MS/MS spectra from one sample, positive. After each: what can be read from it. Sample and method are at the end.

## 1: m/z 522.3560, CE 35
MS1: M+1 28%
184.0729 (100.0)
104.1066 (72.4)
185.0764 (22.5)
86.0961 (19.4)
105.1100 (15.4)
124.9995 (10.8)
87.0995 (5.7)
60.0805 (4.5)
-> Fragments are those of a lysophosphatidylcholine. Mass fits LPC 18:1, C26H52NO7P, as [M+H]+. Double-bond position and branching are not determined. Retention 8.2 min.
Peak assignments: 184.0729 = C5H15NO4P+ | 124.9995 = C2H6O4P+ | 104.1066 = C5H14NO+ | 86.0961 = C5H12N+ | 60.0805 = C3H10N+

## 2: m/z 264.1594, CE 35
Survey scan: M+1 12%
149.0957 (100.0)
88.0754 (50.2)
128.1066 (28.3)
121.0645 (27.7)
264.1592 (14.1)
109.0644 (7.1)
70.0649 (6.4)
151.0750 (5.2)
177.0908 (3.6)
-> The ion is C15H22NO3+. Class: Organooxygen compounds. Retention 8.2 min.
Peak assignments: 264.1592 = C15H22NO3+ precursor | 151.0750 = C9H11O2+ | 149.0957 = C10H13O+ | 128.1066 = C7H14NO+ | 121.0645 = C8H9O+ | 109.0644 = C7H9O+ | 88.0754 = C4H10NO+ | 70.0649 = C4H8N+

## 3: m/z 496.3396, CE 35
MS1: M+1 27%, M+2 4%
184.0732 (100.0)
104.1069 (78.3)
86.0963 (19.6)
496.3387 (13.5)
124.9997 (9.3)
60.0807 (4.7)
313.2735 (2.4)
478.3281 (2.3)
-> lysophosphatidylcholine; LPC 16:0; C24H50NO7P; [M+H]+. The spectrum gives chain length, not branching or attachment site. Retention 8.3 min.
Peak assignments: 496.3387 = C24H51NO7P+ precursor | 184.0732 = C5H15NO4P+ | 124.9997 = C2H6O4P+ | 104.1069 = C5H14NO+ | 86.0963 = C5H12N+ | 60.0807 = C3H10N+

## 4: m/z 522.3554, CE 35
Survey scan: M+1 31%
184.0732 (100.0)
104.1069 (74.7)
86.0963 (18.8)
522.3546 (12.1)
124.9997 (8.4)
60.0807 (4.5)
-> Fragments are those of a lysophosphatidylcholine. Mass fits LPC 18:1, C26H52NO7P, as [M+H]+. Retention 8.2 min.
Peak assignments: 522.3546 = C26H53NO7P+ precursor | 184.0732 = C5H15NO4P+ | 124.9997 = C2H6O4P+ | 104.1069 = C5H14NO+ | 86.0963 = C5H12N+ | 60.0807 = C3H10N+

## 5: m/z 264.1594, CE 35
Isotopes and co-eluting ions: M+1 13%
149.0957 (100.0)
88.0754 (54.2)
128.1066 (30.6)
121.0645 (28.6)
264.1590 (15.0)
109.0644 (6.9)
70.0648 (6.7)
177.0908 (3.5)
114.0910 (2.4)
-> The ion is C15H22NO3+. Class: Organooxygen compounds. Retention 8.1 min.
Peak assignments: 264.1590 = C15H22NO3+ precursor | 149.0957 = C10H13O+ | 128.1066 = C7H14NO+ | 121.0645 = C8H9O+ | 109.0644 = C7H9O+ | 88.0754 = C4H10NO+ | 70.0648 = C4H8N+

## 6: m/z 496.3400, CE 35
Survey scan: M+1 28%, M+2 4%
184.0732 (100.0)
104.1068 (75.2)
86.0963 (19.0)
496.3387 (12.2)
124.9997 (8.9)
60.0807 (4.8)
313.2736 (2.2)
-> Level 3: LPC 16:0 | C24H50NO7P | [M+H]+. Branching and the place of the chain on the backbone are not determined. Retention 8.2 min.
Peak assignments: 496.3387 = C24H51NO7P+ precursor | 184.0732 = C5H15NO4P+ | 124.9997 = C2H6O4P+ | 104.1068 = C5H14NO+ | 86.0963 = C5H12N+ | 60.0807 = C3H10N+

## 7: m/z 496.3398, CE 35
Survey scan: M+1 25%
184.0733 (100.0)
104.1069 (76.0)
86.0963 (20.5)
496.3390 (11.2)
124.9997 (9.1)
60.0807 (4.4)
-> Lipid: LPC 16:0 (C24H50NO7P, [M+H]+). The spectrum gives chain length, not branching or attachment site. Retention 8.2 min.
Peak assignments: 496.3390 = C24H51NO7P+ precursor | 184.0733 = C5H15NO4P+ | 124.9997 = C2H6O4P+ | 104.1069 = C5H14NO+ | 86.0963 = C5H12N+ | 60.0807 = C3H10N+

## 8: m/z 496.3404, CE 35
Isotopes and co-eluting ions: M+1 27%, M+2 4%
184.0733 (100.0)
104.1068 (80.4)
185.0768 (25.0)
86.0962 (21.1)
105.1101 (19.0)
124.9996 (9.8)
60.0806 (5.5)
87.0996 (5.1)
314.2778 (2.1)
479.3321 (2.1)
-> Level 3: LPC 16:0 | C24H50NO7P | [M+H]+. The spectrum gives chain length, not branching or attachment site. Retention 8.2 min.
Peak assignments: 184.0733 = C5H15NO4P+ | 124.9996 = C2H6O4P+ | 104.1068 = C5H14NO+ | 86.0962 = C5H12N+ | 60.0806 = C3H10N+

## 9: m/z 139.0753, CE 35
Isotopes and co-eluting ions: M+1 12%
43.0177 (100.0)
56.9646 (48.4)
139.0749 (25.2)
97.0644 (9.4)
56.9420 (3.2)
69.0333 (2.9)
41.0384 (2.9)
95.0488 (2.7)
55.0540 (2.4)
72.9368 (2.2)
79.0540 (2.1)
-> Likely formula C8H10O2 ([M+H]+, ion C8H11O2+). Retention 8.2 min.
Candidates for C8H10O2 [M+H]+, with the chance of each: 3-Acetyl-2,5-dimethylfuran, CC(=O)c1cc(C)oc1C, p=0.36 | 2-Acetyl-3,5-dimethylfuran, CC(=O)c1oc(C)cc1C, p=0.04 | 1-(4-methylfuran-2-yl)propan-2-one, CC(=O)Cc1cc(C)co1, p=0.03 | none of these, p=0.57
Peak assignments: 139.0749 = C8H11O2+ precursor | 97.0644 = C6H9O+ loss of C2H2O | 43.0177 = C2H3O+ loss of C6H8O

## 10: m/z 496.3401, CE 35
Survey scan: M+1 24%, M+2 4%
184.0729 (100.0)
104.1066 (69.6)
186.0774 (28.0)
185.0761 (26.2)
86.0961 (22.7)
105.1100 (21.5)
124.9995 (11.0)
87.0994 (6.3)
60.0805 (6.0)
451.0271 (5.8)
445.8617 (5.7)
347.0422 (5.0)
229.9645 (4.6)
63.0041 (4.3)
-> [M+H]+ of LPC 16:0, C24H50NO7P (rule-based lipid annotation). The spectrum gives chain length, not branching or attachment site. Retention 8.3 min.
Peak assignments: 184.0729 = C5H15NO4P+ | 124.9995 = C2H6O4P+ | 104.1066 = C5H14NO+ | 86.0961 = C5H12N+ | 60.0805 = C3H10N+

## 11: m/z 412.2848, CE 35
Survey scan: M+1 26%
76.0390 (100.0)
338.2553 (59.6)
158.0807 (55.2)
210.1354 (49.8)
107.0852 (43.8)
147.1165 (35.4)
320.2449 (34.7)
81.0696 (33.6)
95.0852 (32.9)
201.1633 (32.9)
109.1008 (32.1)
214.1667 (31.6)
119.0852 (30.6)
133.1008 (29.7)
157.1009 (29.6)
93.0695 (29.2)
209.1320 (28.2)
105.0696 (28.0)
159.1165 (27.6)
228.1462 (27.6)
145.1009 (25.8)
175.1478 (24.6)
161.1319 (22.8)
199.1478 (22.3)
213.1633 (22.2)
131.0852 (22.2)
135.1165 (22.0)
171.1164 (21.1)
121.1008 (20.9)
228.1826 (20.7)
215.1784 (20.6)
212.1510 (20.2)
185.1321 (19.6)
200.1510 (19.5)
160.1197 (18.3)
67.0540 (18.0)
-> The ion is C26H38NO3+. Another ion of the same compound would help confirm this. Retention 8.3 min.
Peak assignments: 215.1784 = C16H23+ | 213.1633 = C16H21+ | 209.1320 = C16H17+ | 201.1633 = C15H21+ | 199.1478 = C15H19+ | 185.1321 = C14H17+ | 175.1478 = C13H19+ | 171.1164 = C13H15+ | 161.1319 = C12H17+ | 159.1165 = C12H15+ | 158.0807 = C7H12NO3+ | 157.1009 = C12H13+ | 147.1165 = C11H15+ | 145.1009 = C11H13+ | 135.1165 = C10H15+ | 133.1008 = C10H13+ | 131.0852 = C10H11+ | 121.1008 = C9H13+ | 119.0852 = C9H11+ | 109.1008 = C8H13+ | 107.0852 = C8H11+ | 105.0696 = C8H9+ | 95.0852 = C7H11+ | 93.0695 = C7H9+ | 81.0696 = C6H9+ | 76.0390 = C2H6NO2+ | 67.0540 = C5H7+

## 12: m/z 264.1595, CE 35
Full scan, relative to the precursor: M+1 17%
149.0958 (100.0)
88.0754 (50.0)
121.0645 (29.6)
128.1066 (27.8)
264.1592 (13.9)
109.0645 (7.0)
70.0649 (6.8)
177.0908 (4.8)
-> The ion is C15H22NO3+. Class: Organooxygen compounds. Retention 8.3 min.
Peak assignments: 264.1592 = C15H22NO3+ precursor | 177.0908 = C11H13O2+ loss of C4H9NO | 149.0958 = C10H13O+ | 128.1066 = C7H14NO+ | 121.0645 = C8H9O+ | 109.0645 = C7H9O+ | 88.0754 = C4H10NO+ | 70.0649 = C4H8N+

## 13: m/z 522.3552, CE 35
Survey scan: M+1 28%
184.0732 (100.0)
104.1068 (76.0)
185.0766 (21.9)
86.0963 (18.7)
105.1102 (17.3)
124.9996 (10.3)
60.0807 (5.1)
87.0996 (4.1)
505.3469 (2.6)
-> LPC 18:1, C26H52NO7P, [M+H]+; lysophosphatidylcholine by its class-specific fragments. Double-bond position and branching are not determined. Retention 8.3 min.
Peak assignments: 184.0732 = C5H15NO4P+ | 124.9996 = C2H6O4P+ | 104.1068 = C5H14NO+ | 86.0963 = C5H12N+ | 60.0807 = C3H10N+

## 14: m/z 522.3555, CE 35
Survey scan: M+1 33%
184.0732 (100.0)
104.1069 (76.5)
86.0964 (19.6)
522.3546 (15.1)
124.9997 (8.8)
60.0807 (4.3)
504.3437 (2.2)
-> Lipid: LPC 18:1 (C26H52NO7P, [M+H]+). Retention 8.2 min.
Peak assignments: 522.3546 = C26H53NO7P+ precursor | 184.0732 = C5H15NO4P+ | 124.9997 = C2H6O4P+ | 104.1069 = C5H14NO+ | 86.0964 = C5H12N+ | 60.0807 = C3H10N+

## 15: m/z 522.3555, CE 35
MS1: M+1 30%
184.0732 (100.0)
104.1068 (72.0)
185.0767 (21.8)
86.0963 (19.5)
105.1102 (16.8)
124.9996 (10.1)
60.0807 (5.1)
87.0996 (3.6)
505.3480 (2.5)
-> Lipid: LPC 18:1 (C26H52NO7P, [M+H]+). Retention 8.2 min.
Peak assignments: 184.0732 = C5H15NO4P+ | 124.9996 = C2H6O4P+ | 104.1068 = C5H14NO+ | 86.0963 = C5H12N+ | 60.0807 = C3H10N+

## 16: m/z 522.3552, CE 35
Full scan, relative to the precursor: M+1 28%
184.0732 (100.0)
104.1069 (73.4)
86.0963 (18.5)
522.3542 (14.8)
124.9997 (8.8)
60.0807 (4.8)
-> lysophosphatidylcholine; LPC 18:1; C26H52NO7P; [M+H]+. Double-bond position and branching are not determined. Retention 8.3 min.
Peak assignments: 522.3542 = C26H53NO7P+ precursor | 184.0732 = C5H15NO4P+ | 124.9997 = C2H6O4P+ | 104.1069 = C5H14NO+ | 86.0963 = C5H12N+ | 60.0807 = C3H10N+

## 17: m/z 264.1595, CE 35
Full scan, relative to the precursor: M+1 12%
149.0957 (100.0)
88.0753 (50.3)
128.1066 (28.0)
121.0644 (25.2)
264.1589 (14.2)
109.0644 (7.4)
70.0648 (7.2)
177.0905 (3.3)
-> Likely formula C15H21NO3 ([M+H]+, ion C15H22NO3+). Class: Organooxygen compounds. Retention 8.3 min.
Candidates for C15H21NO3 [M+H]+, with the chance of each: 1-(4-methoxyphenyl)-2-methyl-2-morpholin-4-ylpropan-1-one, COc1ccc(C(=O)C(C)(C)N2CCOCC2)cc1, p=0.49 | 1-(3-methoxyphenyl)-2-methyl-2-morpholin-4-ylpropan-1-one, COc1cccc(C(=O)C(C)(C)N2CCOCC2)c1, p=0.26 | none of these, p=0.25
Peak assignments: 264.1589 = C15H22NO3+ precursor | 149.0957 = C10H13O+ | 128.1066 = C7H14NO+ | 121.0644 = C8H9O+ | 109.0644 = C7H9O+ | 88.0753 = C4H10NO+ | 70.0648 = C4H8N+

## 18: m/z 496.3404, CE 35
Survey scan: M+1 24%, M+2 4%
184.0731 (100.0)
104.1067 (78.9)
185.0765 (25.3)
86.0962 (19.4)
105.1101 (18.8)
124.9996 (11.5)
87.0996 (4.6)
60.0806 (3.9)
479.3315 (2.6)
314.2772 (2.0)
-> Lipid: LPC 16:0 (C24H50NO7P, [M+H]+). Retention 8.3 min.
Peak assignments: 184.0731 = C5H15NO4P+ | 124.9996 = C2H6O4P+ | 104.1067 = C5H14NO+ | 86.0962 = C5H12N+

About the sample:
Sample origin: Homo sapiens
Instrument: Thermo Orbitrap Fusion Lumos Tribrid
Method: reversed-phase positive
Treatment: CD19 CAR T cell therapy
Clinical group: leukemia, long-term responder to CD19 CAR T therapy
Material: bone marrow serum
Time: day 28 after CAR T infusion
Sample metadata: sample source: Bone marrow serum
Data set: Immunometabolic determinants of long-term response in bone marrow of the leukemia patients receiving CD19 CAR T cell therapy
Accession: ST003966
